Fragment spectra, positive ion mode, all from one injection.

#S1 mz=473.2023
85.0301 28
97.0295 6 C5H5O2+
105.0192 7 C3H5O4+
109.0304 8
109.1033 7
121.1052 6
123.1182 79 C9H15+
124.1217 9
125.0615 5
127.0412 13
145.0470 9
147.1187 11
149.0966 16 C10H13O+
151.0762 7 C9H11O2+
159.0311 13
189.1273 20 C13H17O+
190.1327 5
207.1382 100 C13H19O2+
208.1428 15
225.1490 39 C13H21O3+
231.0498 6 C9H11O7+
260.1138 16
-> C22H33O11+; most likely C22H32O11 as [M+H]+. No structure assigned. Confidence 0.93. It comes off at 3.6 min.

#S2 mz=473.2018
95.0874 80
96.0904 10
107.0862 14 C8H11+
113.0625 13
119.0891 15
121.1028 14 C9H13+
123.0816 100 C8H11O+
124.0836 17
127.0417 13
135.1189 21
137.0977 15 C9H13O+
147.1196 19
149.0968 72 C10H13O+
151.1483 10 C11H19+
161.1336 29 C12H17+
162.1384 8
165.1275 11 C11H17O+
174.1063 8
179.1439 14 C12H19O+
189.1281 39 C13H17O+
207.1390 83 C13H19O2+
208.1414 14
-> C22H33O11+; most likely C22H32O11 as [M+H]+. No structure assigned. Confidence 0.92. It comes off at 3.7 min.

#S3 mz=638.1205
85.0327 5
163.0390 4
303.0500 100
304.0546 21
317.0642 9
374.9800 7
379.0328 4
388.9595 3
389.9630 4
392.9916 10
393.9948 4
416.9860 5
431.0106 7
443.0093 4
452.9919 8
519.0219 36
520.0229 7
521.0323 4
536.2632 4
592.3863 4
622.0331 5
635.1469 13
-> Unknown. It comes off at 3.7 min.

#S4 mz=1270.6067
115.0394 10 C5H7O3+
133.0502 7 C5H9O4+
135.0815 18 C9H11O+
145.0500 14 C6H9O4+
163.0607 29 C6H11O5+
255.2121 10 C19H27+
259.0812 9 C11H15O7+
273.2224 24 C19H29O+
295.1033 48 C11H19O9+
325.1134 40 C12H21O10+
326.1154 8
383.2944 23 C26H39O2+
425.3062 14 C28H41O3+
435.2728 11 C32H35O+
443.3157 100 C28H43O4+
444.3200 26
605.3669 49
606.3732 18
1090.5438 10 C52H84NO23+ loss of C6H12O6
1228.5978 13 C56H94NO28+ loss of C2H2O
1229.5966 12
1270.6140 9 C58H96NO29+ (precursor)
-> The ion is C58H96NO29+. Confidence 0.95. It comes off at 3.8 min.
Structure candidates for C58H95NO29 [M+H]+, most likely first: Esculeoside A, CC(=O)OC1CC(COC2OC(CO)C(O)C(O)C2O)CNC12OC1CC3C4CCC5CC(OC6OC(CO)C(OC7OC(CO)C(O)C(OC8OCC(O)C(O)C8O)C7OC7OC(CO)C(O)C(O)C7O)C(O)C6O)CCC5(C)C4CCC3(C)C1C2C, p=0.30 | CC(=O)OC1C(OC2OC(CO)C(O)C(O)C2O)C(C)CNC12OC1CC3C4CCC5CC(OC6OC(CO)C(OC7OC(CO)C(O)C(OC8OCC(O)C(O)C8O)C7OC7OC(CO)C(O)C(O)C7O)C(O)C6O)CCC5(C)C4CCC3(C)C1C2C, p=0.04 | something else, p=0.66

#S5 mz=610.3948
128.0718 2
145.1012 1
147.1147 2
161.1344 4
163.0396 7 C9H7O3+
165.0915 2
255.2112 23 C19H27+
256.2120 6
273.2201 4
283.2400 2
303.0499 32 C15H11O7+
304.0522 5
435.2740 14 C25H39O6+ loss of C8H17NO3
436.2797 3
545.3486 4 C32H49O7+ loss of CH7NO2
574.3683 2
575.3647 3
576.3974 2
592.3841 100 C33H54NO8+ loss of H2O
593.3882 42
594.3924 7
610.3937 32 C33H56NO9+ (precursor)
-> C33H56NO9+; most likely C33H55NO9 as [M+H]+. No structure assigned. Likely class: Steroids and steroid derivatives. Confidence 0.92. It comes off at 3.9 min.
Structure candidates for C33H55NO9 [M+H]+, most likely first: CC1C2C(CC3C4CCC5CC(OC6OC(CO)C(O)C(O)C6O)CCC5(C)C4CCC32C)OC12NCC(CO)CC2O (in silico), p=0.18 | something else, p=0.82

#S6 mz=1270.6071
133.0500 10 C5H9O4+
135.0820 17 C9H11O+
145.0502 12 C6H9O4+
163.0607 40 C6H11O5+
255.2115 12 C19H27+
259.0805 11
273.2245 16
295.1035 50 C11H19O9+
325.1151 33 C12H21O10+
365.2891 9
383.2946 12 C26H39O2+
425.3036 15
435.2789 10
443.3162 100 C28H43O4+
444.3204 24
605.3698 44
606.3694 18
1030.5380 16
1090.5431 12 C52H84NO23+ loss of C6H12O6
1210.5883 12 C56H92NO27+ loss of C2H4O2
1268.5920 22
1270.6089 49 C58H96NO29+ (precursor)
-> The ion is C58H96NO29+. Likely class: Steroids and steroid derivatives. Confidence 0.95. It comes off at 3.9 min.
Structure candidates for C58H95NO29 [M+H]+, most likely first: Esculeoside A, CC(=O)OC1CC(COC2OC(CO)C(O)C(O)C2O)CNC12OC1CC3C4CCC5CC(OC6OC(CO)C(OC7OC(CO)C(O)C(OC8OCC(O)C(O)C8O)C7OC7OC(CO)C(O)C(O)C7O)C(O)C6O)CCC5(C)C4CCC3(C)C1C2C, p=0.30 | CC(=O)OC1C(OC2OC(CO)C(O)C(O)C2O)C(C)CNC12OC1CC3C4CCC5CC(OC6OC(CO)C(OC7OC(CO)C(O)C(OC8OCC(O)C(O)C8O)C7OC7OC(CO)C(O)C(O)C7O)C(O)C6O)CCC5(C)C4CCC3(C)C1C2C, p=0.04 | something else, p=0.66

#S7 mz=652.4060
145.0506 4 C6H9O4+
161.1320 4
255.2117 9 C19H27+
273.2213 21 C19H29O+
277.0016 5
379.0333 8
383.2952 17 C26H39O2+
384.2998 5
412.3217 31 C27H42NO2+
413.3236 11
430.3323 37 C27H44NO3+
431.3354 11
435.2753 4
472.3440 13 C29H46NO4+ loss of C6H12O6
473.3440 5 C33H45O2+ loss of C2H13NO8
490.3532 7 C29H48NO5+ loss of C6H10O5
574.3740 7
592.3856 100 C33H54NO8+ loss of C2H4O2
593.3882 38
594.3906 7
634.3945 6 C35H56NO9+ loss of H2O
652.4066 80 C35H58NO10+ (precursor)
-> C35H58NO10+; most likely C35H57NO10 as [M+H]+. No structure assigned. Confidence 0.95. It comes off at 4.0 min.
Structure candidates for C35H57NO10 [M+H]+, most likely first: CC(=O)OC1CC(CO)CNC12OC1CC3C4CCC5CC(OC6OC(CO)C(O)C(O)C6O)CCC5(C)C4CCC3(C)C1C2C (in silico), p=0.15 | something else, p=0.85

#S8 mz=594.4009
112.0765 2
140.1078 1
145.0508 1
145.1021 1
147.1173 2
149.0974 2
159.1180 1
161.1330 6 C12H17+
163.1118 1
255.2112 27 C19H27+
256.2150 5
273.2219 4 C19H29O+
435.2750 19 C25H39O6+ loss of C8H17NO2
436.2775 5
547.3632 3
548.3672 1
574.3748 4
576.3904 100 C33H54NO7+ loss of H2O
577.3926 41
578.3953 7
592.3862 2
594.4013 17 C33H56NO8+ (precursor)
-> C33H56NO8+; most likely C33H55NO8 as [M+H]+. No structure assigned. Likely class: Steroids and steroid derivatives. Confidence 0.94. It comes off at 4.0 min.
Structure candidates for C33H55NO8 [M+H]+, most likely first: CC1CNC2(OC3CC4C5CCC6CC(OC7OC(CO)C(O)C(O)C7O)CCC6(C)C5CCC4(C)C3C2C)C(O)C1 (in silico), p=0.18 | something else, p=0.82

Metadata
Source given for the study: food metagenome
Instrument: maXis
Sample metadata: method: C18 reversed-phase UHPLC, maXis Impact, positive mode; material: tomato; extract: ethanol
Data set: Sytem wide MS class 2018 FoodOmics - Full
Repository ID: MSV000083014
